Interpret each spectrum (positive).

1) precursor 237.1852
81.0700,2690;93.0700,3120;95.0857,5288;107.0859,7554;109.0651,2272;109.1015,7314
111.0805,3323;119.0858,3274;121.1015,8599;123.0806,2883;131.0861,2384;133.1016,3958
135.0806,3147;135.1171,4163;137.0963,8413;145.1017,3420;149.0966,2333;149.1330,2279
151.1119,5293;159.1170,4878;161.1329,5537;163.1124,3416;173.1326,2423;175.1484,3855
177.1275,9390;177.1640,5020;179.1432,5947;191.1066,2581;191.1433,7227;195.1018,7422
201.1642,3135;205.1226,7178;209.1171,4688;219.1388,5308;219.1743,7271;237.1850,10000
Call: The ion is C15H25O2+. Estimated probability 1.00. Eluted at 9.3 min.
Peak assignments: m/z 237.1850 precursor; m/z 219.1743 C15H23O+ (loss of H2O); m/z 201.1642 C15H21+ (loss of 2 H2O); m/z 191.1433 C13H19O+ (loss of C2H6O); m/z 179.1432 C12H19O+ (loss of C3H6O); m/z 177.1640 C13H21+ (loss of C2H4O2); m/z 177.1275 C12H17O+ (loss of C3H8O); m/z 175.1484 C13H19+ (loss of C2H6O2); m/z 173.1326 C13H17+ (loss of C2H8O2); m/z 163.1124 C11H15O+ (loss of C4H10O); m/z 161.1329 C12H17+ (loss of C3H8O2); m/z 159.1170 C12H15+ (loss of C3H10O2); m/z 151.1119 C10H15O+ (loss of C5H10O); m/z 149.1330 C11H17+ (loss of C4H8O2); m/z 149.0966 C10H13O+ (loss of C5H12O); m/z 137.0963 C9H13O+; m/z 135.1171 C10H15+; m/z 135.0806 C9H11O+; m/z 133.1016 C10H13+; m/z 123.0806 C8H11O+; m/z 121.1015 C9H13+; m/z 119.0858 C9H11+; m/z 111.0805 C7H11O+; m/z 109.1015 C8H13+; m/z 109.0651 C7H9O+; m/z 107.0859 C8H11+; m/z 95.0857 C7H11+; m/z 93.0700 C7H9+; m/z 81.0700 C6H9+

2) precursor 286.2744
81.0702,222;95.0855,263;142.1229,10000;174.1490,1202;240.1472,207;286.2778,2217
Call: The ion is C17H36NO2+. Estimated probability 0.99. Eluted at 9.3 min.
Peak assignments: m/z 286.2778 precursor; m/z 174.1490 C9H20NO2+; m/z 142.1229 C8H16NO+

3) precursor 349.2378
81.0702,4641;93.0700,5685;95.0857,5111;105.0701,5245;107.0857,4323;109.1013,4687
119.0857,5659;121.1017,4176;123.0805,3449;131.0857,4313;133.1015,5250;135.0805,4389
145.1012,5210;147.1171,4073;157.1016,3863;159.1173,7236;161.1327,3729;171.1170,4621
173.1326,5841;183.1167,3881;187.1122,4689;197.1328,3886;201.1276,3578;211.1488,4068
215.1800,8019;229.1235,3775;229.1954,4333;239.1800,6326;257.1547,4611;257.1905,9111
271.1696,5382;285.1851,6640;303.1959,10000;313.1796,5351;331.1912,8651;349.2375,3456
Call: The ion is C21H33O4+. Estimated probability 1.00. Eluted at 9.3 min.
Peak assignments: m/z 349.2375 precursor; m/z 303.1959 C19H27O3+ (loss of C2H6O); m/z 285.1851 C19H25O2+ (loss of C2H8O2); m/z 271.1696 C18H23O2+ (loss of C3H10O2); m/z 257.1905 C18H25O+ (loss of C3H8O3); m/z 239.1800 C18H23+; m/z 229.1954 C17H25+; m/z 215.1800 C16H23+; m/z 201.1276 C14H17O+; m/z 187.1122 C13H15O+; m/z 183.1167 C14H15+; m/z 173.1326 C13H17+; m/z 171.1170 C13H15+; m/z 161.1327 C12H17+; m/z 159.1173 C12H15+; m/z 157.1016 C12H13+; m/z 147.1171 C11H15+; m/z 135.0805 C9H11O+; m/z 133.1015 C10H13+; m/z 131.0857 C10H11+; m/z 123.0805 C8H11O+; m/z 121.1017 C9H13+; m/z 119.0857 C9H11+; m/z 109.1013 C8H13+; m/z 107.0857 C8H11+; m/z 105.0701 C8H9+; m/z 95.0857 C7H11+; m/z 93.0700 C7H9+; m/z 81.0702 C6H9+

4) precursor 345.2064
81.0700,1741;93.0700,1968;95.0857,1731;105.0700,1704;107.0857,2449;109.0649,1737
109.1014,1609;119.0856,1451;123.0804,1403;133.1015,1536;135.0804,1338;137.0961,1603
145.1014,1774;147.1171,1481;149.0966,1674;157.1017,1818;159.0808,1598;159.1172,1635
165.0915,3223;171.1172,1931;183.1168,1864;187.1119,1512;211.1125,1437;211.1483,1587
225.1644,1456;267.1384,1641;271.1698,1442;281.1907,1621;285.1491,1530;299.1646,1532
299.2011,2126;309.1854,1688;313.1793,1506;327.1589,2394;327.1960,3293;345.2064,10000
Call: The ion is C21H29O4+. Estimated probability 1.00. Eluted at 9.3 min.
Peak assignments: m/z 345.2064 precursor; m/z 327.1960 C21H27O3+ (loss of H2O); m/z 313.1793 C20H25O3+ (loss of CH4O); m/z 309.1854 C21H25O2+ (loss of 2 H2O); m/z 299.2011 C20H27O2+ (loss of CH2O2); m/z 299.1646 C19H23O3+ (loss of C2H6O); m/z 285.1491 C18H21O3+ (loss of C3H8O); m/z 281.1907 C20H25O+ (loss of CH2O2 + H2O); m/z 271.1698 C18H23O2+ (loss of C3H6O2); m/z 267.1384 C18H19O2+ (loss of C3H10O2); m/z 225.1644 C17H21+; m/z 211.1483 C16H19+; m/z 211.1125 C15H15O+; m/z 187.1119 C13H15O+; m/z 183.1168 C14H15+; m/z 171.1172 C13H15+; m/z 165.0915 C10H13O2+; m/z 159.1172 C12H15+; m/z 159.0808 C11H11O+; m/z 157.1017 C12H13+; m/z 149.0966 C10H13O+; m/z 147.1171 C11H15+; m/z 137.0961 C9H13O+; m/z 135.0804 C9H11O+; m/z 133.1015 C10H13+; m/z 123.0804 C8H11O+; m/z 119.0856 C9H11+; m/z 109.1014 C8H13+; m/z 109.0649 C7H9O+; m/z 107.0857 C8H11+; m/z 105.0700 C8H9+; m/z 95.0857 C7H11+; m/z 93.0700 C7H9+; m/z 81.0700 C6H9+

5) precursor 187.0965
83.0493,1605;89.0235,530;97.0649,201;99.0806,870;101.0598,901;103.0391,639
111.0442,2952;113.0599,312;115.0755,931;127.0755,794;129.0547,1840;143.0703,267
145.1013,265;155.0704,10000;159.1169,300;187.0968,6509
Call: The ion is C9H15O4+. Estimated probability 0.99. Eluted at 9.4 min.
Peak assignments: m/z 187.0968 precursor; m/z 155.0704 C8H11O3+ (loss of CH4O); m/z 129.0547 C6H9O3+ (loss of C3H6O); m/z 127.0755 C7H11O2+ (loss of C2H4O2); m/z 115.0755 C6H11O2+ (loss of C3H4O2); m/z 111.0442 C6H7O2+ (loss of C3H8O2); m/z 103.0391 C4H7O3+ (loss of C5H8O); m/z 101.0598 C5H9O2+ (loss of C4H6O2); m/z 99.0806 C6H11O+ (loss of C3H4O3); m/z 89.0235 C3H5O3+ (loss of C6H10O); m/z 83.0493 C5H7O+

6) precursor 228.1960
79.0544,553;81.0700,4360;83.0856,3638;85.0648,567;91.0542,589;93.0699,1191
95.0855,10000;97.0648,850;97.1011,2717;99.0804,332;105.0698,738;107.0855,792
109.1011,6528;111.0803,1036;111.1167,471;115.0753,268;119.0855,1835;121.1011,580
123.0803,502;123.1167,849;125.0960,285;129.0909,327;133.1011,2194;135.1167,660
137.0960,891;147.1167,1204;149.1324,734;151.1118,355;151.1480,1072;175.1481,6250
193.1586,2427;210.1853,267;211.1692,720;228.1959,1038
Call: The ion is C13H26NO2+. Likely class: Fatty Acyls. Estimated probability 1.00. Eluted at 9.4 min.
Peak assignments: m/z 228.1959 precursor; m/z 211.1692 C13H23O2+ (loss of NH3); m/z 193.1586 C13H21O+ (loss of H2O + NH3); m/z 175.1481 C13H19+ (loss of 2 H2O + NH3); m/z 151.1480 C11H19+ (loss of C2H7NO2); m/z 149.1324 C11H17+ (loss of C2H9NO2); m/z 147.1167 C11H15+ (loss of C2H11NO2); m/z 135.1167 C10H15+ (loss of C3H11NO2); m/z 133.1011 C10H13+ (loss of C3H13NO2); m/z 123.1167 C9H15+; m/z 123.0803 C8H11O+; m/z 121.1011 C9H13+; m/z 119.0855 C9H11+; m/z 111.1167 C8H15+; m/z 111.0803 C7H11O+; m/z 109.1011 C8H13+; m/z 107.0855 C8H11+; m/z 105.0698 C8H9+; m/z 97.1011 C7H13+; m/z 97.0648 C6H9O+; m/z 95.0855 C7H11+; m/z 93.0699 C7H9+; m/z 91.0542 C7H7+; m/z 85.0648 C5H9O+; m/z 83.0856 C6H11+; m/z 81.0700 C6H9+; m/z 79.0544 C6H7+

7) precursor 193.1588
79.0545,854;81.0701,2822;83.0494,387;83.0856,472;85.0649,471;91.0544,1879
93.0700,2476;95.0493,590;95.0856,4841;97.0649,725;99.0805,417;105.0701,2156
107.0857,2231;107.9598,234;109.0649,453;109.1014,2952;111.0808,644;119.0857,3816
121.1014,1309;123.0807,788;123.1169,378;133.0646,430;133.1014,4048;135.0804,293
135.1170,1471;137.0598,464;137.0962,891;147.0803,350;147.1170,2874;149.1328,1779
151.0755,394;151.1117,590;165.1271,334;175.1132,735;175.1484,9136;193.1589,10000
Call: The ion is C13H21O+. Possibly formed in the source. Estimated probability 1.00. Eluted at 9.4 min.
Peak assignments: m/z 193.1589 precursor; m/z 175.1484 C13H19+ (loss of H2O); m/z 151.1117 C10H15O+ (loss of C3H6); m/z 149.1328 C11H17+ (loss of C2H4O); m/z 147.1170 C11H15+ (loss of C2H6O); m/z 137.0962 C9H13O+ (loss of C4H8); m/z 135.1170 C10H15+ (loss of C3H6O); m/z 133.1014 C10H13+ (loss of C3H8O); m/z 123.1169 C9H15+ (loss of C4H6O); m/z 123.0807 C8H11O+ (loss of C5H10); m/z 121.1014 C9H13+ (loss of C4H8O); m/z 119.0857 C9H11+ (loss of C4H10O); m/z 111.0808 C7H11O+ (loss of C6H10); m/z 109.1014 C8H13+ (loss of C5H8O); m/z 109.0649 C7H9O+ (loss of C6H12); m/z 107.0857 C8H11+ (loss of C5H10O); m/z 105.0701 C8H9+ (loss of C5H12O); m/z 99.0805 C6H11O+ (loss of C7H10); m/z 97.0649 C6H9O+ (loss of C7H12); m/z 95.0856 C7H11+ (loss of C6H10O); m/z 95.0493 C6H7O+ (loss of C7H14); m/z 93.0700 C7H9+; m/z 91.0544 C7H7+; m/z 85.0649 C5H9O+; m/z 83.0856 C6H11+; m/z 83.0494 C5H7O+; m/z 81.0701 C6H9+; m/z 79.0545 C6H7+

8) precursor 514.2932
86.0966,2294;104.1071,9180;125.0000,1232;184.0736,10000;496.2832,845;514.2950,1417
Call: lysophosphatidylcholine; LPC 18:5; C26H44NO7P; [M+H]+. The chain is known only by its carbons and double bonds. Eluted at 9.4 min.
Peak assignments: m/z 514.2950 precursor; m/z 496.2832 C26H43NO6P+ (loss of H2O); m/z 184.0736 C5H15NO4P+; m/z 125.0000 C2H6O4P+; m/z 104.1071 C5H14NO+; m/z 86.0966 C5H12N+

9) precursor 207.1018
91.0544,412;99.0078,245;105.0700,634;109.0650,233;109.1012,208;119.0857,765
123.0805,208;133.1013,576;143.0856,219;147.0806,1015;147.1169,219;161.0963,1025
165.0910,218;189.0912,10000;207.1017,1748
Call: The ion is C12H15O3+. Estimated probability 0.99. Eluted at 9.4 min.
Peak assignments: m/z 207.1017 precursor; m/z 189.0912 C12H13O2+ (loss of H2O); m/z 161.0963 C11H13O+ (loss of CH2O2); m/z 147.0806 C10H11O+ (loss of C2H4O2); m/z 133.1013 C10H13+ (loss of C2H2O3); m/z 119.0857 C9H11+ (loss of C3H4O3); m/z 105.0700 C8H9+; m/z 91.0544 C7H7+

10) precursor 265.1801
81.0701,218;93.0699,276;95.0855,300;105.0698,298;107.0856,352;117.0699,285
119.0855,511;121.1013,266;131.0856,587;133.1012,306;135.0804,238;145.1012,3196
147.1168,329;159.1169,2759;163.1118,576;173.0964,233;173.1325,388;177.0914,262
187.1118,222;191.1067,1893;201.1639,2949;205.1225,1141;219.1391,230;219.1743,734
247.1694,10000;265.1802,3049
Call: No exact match. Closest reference: parthenolide, C=C1C(=O)OC2C1CCC(C)=CCCC1(C)OC21 ([M+H]+ 249.1485), shifted by +16.0313 (+CH4). Likely C16H24O3, observed as [M+H]+. The formula is firmer than the structure. Eluted at 9.5 min.
Peak assignments: m/z 265.1802 precursor; m/z 247.1694 C16H23O2+ (loss of H2O); m/z 219.1743 C15H23O+ (loss of CH2O2); m/z 219.1391 C14H19O2+ (loss of C2H6O); m/z 205.1225 C13H17O2+ (loss of C3H8O); m/z 201.1639 C15H21+ (loss of CH2O2 + H2O); m/z 191.1067 C12H15O2+ (loss of C4H10O); m/z 187.1118 C13H15O+ (loss of C3H10O2); m/z 173.1325 C13H17+ (loss of C3H8O3); m/z 163.1118 C11H15O+; m/z 159.1169 C12H15+; m/z 147.1168 C11H15+; m/z 133.1012 C10H13+; m/z 131.0856 C10H11+; m/z 121.1013 C9H13+; m/z 119.0855 C9H11+; m/z 117.0699 C9H9+; m/z 107.0856 C8H11+; m/z 105.0698 C8H9+; m/z 95.0855 C7H11+; m/z 93.0699 C7H9+; m/z 81.0701 C6H9+

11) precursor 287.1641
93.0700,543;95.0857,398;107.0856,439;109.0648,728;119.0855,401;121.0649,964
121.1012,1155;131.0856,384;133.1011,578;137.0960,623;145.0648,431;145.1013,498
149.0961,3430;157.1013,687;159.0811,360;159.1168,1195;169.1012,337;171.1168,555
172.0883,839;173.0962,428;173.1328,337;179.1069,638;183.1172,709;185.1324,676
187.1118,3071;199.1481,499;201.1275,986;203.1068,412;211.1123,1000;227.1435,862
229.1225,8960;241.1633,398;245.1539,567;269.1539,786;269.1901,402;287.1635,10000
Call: The ion is C18H23O3+. Estimated probability 1.00. Eluted at 9.5 min.
Peak assignments: m/z 287.1635 precursor; m/z 269.1539 C18H21O2+ (loss of H2O); m/z 245.1539 C16H21O2+ (loss of C2H2O); m/z 229.1225 C15H17O2+ (loss of C3H6O); m/z 227.1435 C16H19O+ (loss of C2H4O2); m/z 211.1123 C15H15O+ (loss of C3H8O2); m/z 203.1068 C13H15O2+ (loss of C5H8O); m/z 201.1275 C14H17O+ (loss of C4H6O2); m/z 199.1481 C15H19+ (loss of C3H4O3); m/z 187.1118 C13H15O+; m/z 185.1324 C14H17+; m/z 183.1172 C14H15+; m/z 179.1069 C11H15O2+; m/z 173.0962 C12H13O+; m/z 171.1168 C13H15+; m/z 159.1168 C12H15+; m/z 159.0811 C11H11O+; m/z 157.1013 C12H13+; m/z 149.0961 C10H13O+; m/z 145.0648 C10H9O+; m/z 137.0960 C9H13O+; m/z 133.1011 C10H13+; m/z 131.0856 C10H11+; m/z 121.1012 C9H13+; m/z 121.0649 C8H9O+; m/z 119.0855 C9H11+; m/z 109.0648 C7H9O+; m/z 107.0856 C8H11+; m/z 95.0857 C7H11+; m/z 93.0700 C7H9+

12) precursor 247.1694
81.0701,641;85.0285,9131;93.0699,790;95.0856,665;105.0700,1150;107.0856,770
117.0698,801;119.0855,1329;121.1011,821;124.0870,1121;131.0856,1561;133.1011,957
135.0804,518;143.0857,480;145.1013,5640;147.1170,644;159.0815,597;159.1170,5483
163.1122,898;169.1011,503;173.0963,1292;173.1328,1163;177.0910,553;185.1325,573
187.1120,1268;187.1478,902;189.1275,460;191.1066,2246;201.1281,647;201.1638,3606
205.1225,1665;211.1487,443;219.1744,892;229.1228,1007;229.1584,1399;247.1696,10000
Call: The ion is C16H23O2+. Estimated probability 1.00. Eluted at 9.5 min.
Peak assignments: m/z 247.1696 precursor; m/z 229.1584 C16H21O+ (loss of H2O); m/z 219.1744 C15H23O+ (loss of CO); m/z 211.1487 C16H19+ (loss of 2 H2O); m/z 205.1225 C13H17O2+ (loss of C3H6); m/z 201.1638 C15H21+ (loss of CH2O2); m/z 201.1281 C14H17O+ (loss of C2H6O); m/z 191.1066 C12H15O2+ (loss of C4H8); m/z 189.1275 C13H17O+ (loss of C3H6O); m/z 187.1478 C14H19+ (loss of C2H4O2); m/z 187.1120 C13H15O+ (loss of C3H8O); m/z 185.1325 C14H17+ (loss of C2H6O2); m/z 177.0910 C11H13O2+ (loss of C5H10); m/z 173.1328 C13H17+ (loss of C3H6O2); m/z 173.0963 C12H13O+ (loss of C4H10O); m/z 169.1011 C13H13+ (loss of C3H10O2); m/z 163.1122 C11H15O+ (loss of C5H8O); m/z 159.1170 C12H15+ (loss of C4H8O2); m/z 159.0815 C11H11O+ (loss of C5H12O); m/z 147.1170 C11H15+; m/z 143.0857 C11H11+; m/z 135.0804 C9H11O+; m/z 133.1011 C10H13+; m/z 131.0856 C10H11+; m/z 121.1011 C9H13+; m/z 119.0855 C9H11+; m/z 117.0698 C9H9+; m/z 107.0856 C8H11+; m/z 105.0700 C8H9+; m/z 95.0856 C7H11+; m/z 93.0699 C7H9+; m/z 85.0285 C4H5O2+; m/z 81.0701 C6H9+

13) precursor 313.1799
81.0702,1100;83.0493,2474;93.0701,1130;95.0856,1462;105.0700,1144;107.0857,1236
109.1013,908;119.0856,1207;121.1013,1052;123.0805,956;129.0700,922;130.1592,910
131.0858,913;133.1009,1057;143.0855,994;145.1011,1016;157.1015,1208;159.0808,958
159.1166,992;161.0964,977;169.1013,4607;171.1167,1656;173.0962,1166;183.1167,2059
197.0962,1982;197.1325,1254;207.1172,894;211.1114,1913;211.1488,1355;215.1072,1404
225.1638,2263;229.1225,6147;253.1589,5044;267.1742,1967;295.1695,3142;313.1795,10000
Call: The ion is C20H25O3+. Estimated probability 1.00. Eluted at 9.5 min.
Peak assignments: m/z 313.1795 precursor; m/z 295.1695 C20H23O2+ (loss of H2O); m/z 267.1742 C19H23O+ (loss of CH2O2); m/z 253.1589 C18H21O+ (loss of C2H4O2); m/z 229.1225 C15H17O2+ (loss of C5H8O); m/z 225.1638 C17H21+ (loss of C3H4O3); m/z 215.1072 C14H15O2+ (loss of C6H10O); m/z 211.1488 C16H19+; m/z 211.1114 C15H15O+; m/z 207.1172 C16H15+; m/z 197.1325 C15H17+; m/z 197.0962 C14H13O+; m/z 183.1167 C14H15+; m/z 173.0962 C12H13O+; m/z 171.1167 C13H15+; m/z 169.1013 C13H13+; m/z 161.0964 C11H13O+; m/z 159.1166 C12H15+; m/z 159.0808 C11H11O+; m/z 157.1015 C12H13+; m/z 143.0855 C11H11+; m/z 133.1009 C10H13+; m/z 131.0858 C10H11+; m/z 129.0700 C10H9+; m/z 123.0805 C8H11O+; m/z 121.1013 C9H13+; m/z 119.0856 C9H11+; m/z 109.1013 C8H13+; m/z 107.0857 C8H11+; m/z 105.0700 C8H9+; m/z 95.0856 C7H11+; m/z 93.0701 C7H9+; m/z 83.0493 C5H7O+; m/z 81.0702 C6H9+

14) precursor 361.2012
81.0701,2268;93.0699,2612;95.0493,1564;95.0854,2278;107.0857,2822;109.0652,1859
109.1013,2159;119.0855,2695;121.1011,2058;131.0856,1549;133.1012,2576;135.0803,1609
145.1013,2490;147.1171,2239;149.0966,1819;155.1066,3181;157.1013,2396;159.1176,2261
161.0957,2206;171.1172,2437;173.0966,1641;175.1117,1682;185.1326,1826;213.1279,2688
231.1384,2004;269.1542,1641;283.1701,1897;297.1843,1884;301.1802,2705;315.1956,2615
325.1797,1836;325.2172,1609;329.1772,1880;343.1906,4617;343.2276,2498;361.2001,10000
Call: The ion is C21H29O5+. Estimated probability 1.00. Eluted at 9.5 min.
Peak assignments: m/z 361.2001 precursor; m/z 343.1906 C21H27O4+ (loss of H2O); m/z 325.1797 C21H25O3+ (loss of 2 H2O); m/z 315.1956 C20H27O3+ (loss of CH2O2); m/z 301.1802 C19H25O3+ (loss of C2H4O2); m/z 297.1843 C20H25O2+ (loss of CH2O2 + H2O); m/z 283.1701 C19H23O2+ (loss of C2H6O3); m/z 269.1542 C18H21O2+ (loss of C3H8O3); m/z 231.1384 C15H19O2+; m/z 213.1279 C15H17O+; m/z 185.1326 C14H17+; m/z 175.1117 C12H15O+; m/z 173.0966 C12H13O+; m/z 171.1172 C13H15+; m/z 161.0957 C11H13O+; m/z 159.1176 C12H15+; m/z 157.1013 C12H13+; m/z 155.1066 C9H15O2+; m/z 149.0966 C10H13O+; m/z 147.1171 C11H15+; m/z 135.0803 C9H11O+; m/z 133.1012 C10H13+; m/z 131.0856 C10H11+; m/z 121.1011 C9H13+; m/z 119.0855 C9H11+; m/z 109.1013 C8H13+; m/z 109.0652 C7H9O+; m/z 107.0857 C8H11+; m/z 95.0854 C7H11+; m/z 95.0493 C6H7O+; m/z 93.0699 C7H9+; m/z 81.0701 C6H9+

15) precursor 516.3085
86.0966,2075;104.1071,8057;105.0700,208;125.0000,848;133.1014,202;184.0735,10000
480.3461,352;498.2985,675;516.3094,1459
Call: LPC 18:4, C26H46NO7P, [M+H]+; lysophosphatidylcholine by its class-specific fragments. Eluted at 9.5 min.
Peak assignments: m/z 516.3094 precursor; m/z 498.2985 C26H45NO6P+ (loss of H2O); m/z 184.0735 C5H15NO4P+; m/z 125.0000 C2H6O4P+; m/z 104.1071 C5H14NO+; m/z 86.0966 C5H12N+

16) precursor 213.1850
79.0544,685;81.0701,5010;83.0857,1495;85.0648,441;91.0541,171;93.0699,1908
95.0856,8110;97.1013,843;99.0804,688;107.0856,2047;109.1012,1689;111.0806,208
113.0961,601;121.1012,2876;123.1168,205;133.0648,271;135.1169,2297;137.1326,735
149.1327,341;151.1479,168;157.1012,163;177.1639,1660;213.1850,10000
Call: Likely formula C13H24O2 ([M+H]+, ion C13H25O2+). Estimated probability 0.89. Eluted at 9.5 min.
Peak assignments: m/z 213.1850 precursor; m/z 177.1639 C13H21+ (loss of 2 H2O); m/z 149.1327 C11H17+ (loss of C2H8O2); m/z 137.1326 C10H17+ (loss of C3H8O2); m/z 135.1169 C10H15+ (loss of C3H10O2); m/z 113.0961 C7H13O+; m/z 109.1012 C8H13+; m/z 107.0856 C8H11+; m/z 99.0804 C6H11O+; m/z 97.1013 C7H13+; m/z 95.0856 C7H11+; m/z 93.0699 C7H9+; m/z 85.0648 C5H9O+; m/z 83.0857 C6H11+; m/z 81.0701 C6H9+; m/z 79.0544 C6H7+

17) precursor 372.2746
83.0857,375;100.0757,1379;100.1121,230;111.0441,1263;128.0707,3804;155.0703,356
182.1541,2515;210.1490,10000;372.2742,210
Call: The ion is C20H38NO5+. Estimated probability 0.99. Eluted at 9.6 min.
Peak assignments: m/z 372.2742 precursor; m/z 210.1490 C12H20NO2+; m/z 182.1541 C11H20NO+; m/z 128.0707 C6H10NO2+; m/z 111.0441 C6H7O2+; m/z 100.0757 C5H10NO+

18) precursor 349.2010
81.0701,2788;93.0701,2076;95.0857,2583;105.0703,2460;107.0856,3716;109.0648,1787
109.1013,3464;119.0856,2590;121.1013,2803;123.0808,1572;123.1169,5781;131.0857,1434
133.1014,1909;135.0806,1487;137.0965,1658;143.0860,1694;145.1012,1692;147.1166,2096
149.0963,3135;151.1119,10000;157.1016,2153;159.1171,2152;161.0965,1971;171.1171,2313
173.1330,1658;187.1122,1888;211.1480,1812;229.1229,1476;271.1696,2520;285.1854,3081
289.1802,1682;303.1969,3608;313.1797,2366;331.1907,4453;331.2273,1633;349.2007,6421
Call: Likely formula C20H28O5 ([M+H]+, ion C20H29O5+). Estimated probability 0.86. Eluted at 9.6 min.
Peak assignments: m/z 349.2007 precursor; m/z 331.1907 C20H27O4+ (loss of H2O); m/z 313.1797 C20H25O3+ (loss of 2 H2O); m/z 289.1802 C18H25O3+ (loss of C2H4O2); m/z 285.1854 C19H25O2+ (loss of CH2O2 + H2O); m/z 271.1696 C18H23O2+ (loss of C2H6O3); m/z 229.1229 C15H17O2+; m/z 211.1480 C16H19+; m/z 187.1122 C13H15O+; m/z 173.1330 C13H17+; m/z 171.1171 C13H15+; m/z 161.0965 C11H13O+; m/z 159.1171 C12H15+; m/z 157.1016 C12H13+; m/z 151.1119 C10H15O+; m/z 149.0963 C10H13O+; m/z 147.1166 C11H15+; m/z 143.0860 C11H11+; m/z 137.0965 C9H13O+; m/z 135.0806 C9H11O+; m/z 133.1014 C10H13+; m/z 131.0857 C10H11+; m/z 123.1169 C9H15+; m/z 123.0808 C8H11O+; m/z 121.1013 C9H13+; m/z 119.0856 C9H11+; m/z 109.1013 C8H13+; m/z 109.0648 C7H9O+; m/z 107.0856 C8H11+; m/z 105.0703 C8H9+; m/z 95.0857 C7H11+; m/z 93.0701 C7H9+; m/z 81.0701 C6H9+

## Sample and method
Source given for the study: environmental samples
Instrument: Q Exactive
Method: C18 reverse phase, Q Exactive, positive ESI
Extract: solid phase extraction (PPL), methanol
Material: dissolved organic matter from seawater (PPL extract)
Data set: Lab ETNP 2017 and 2018
MassIVE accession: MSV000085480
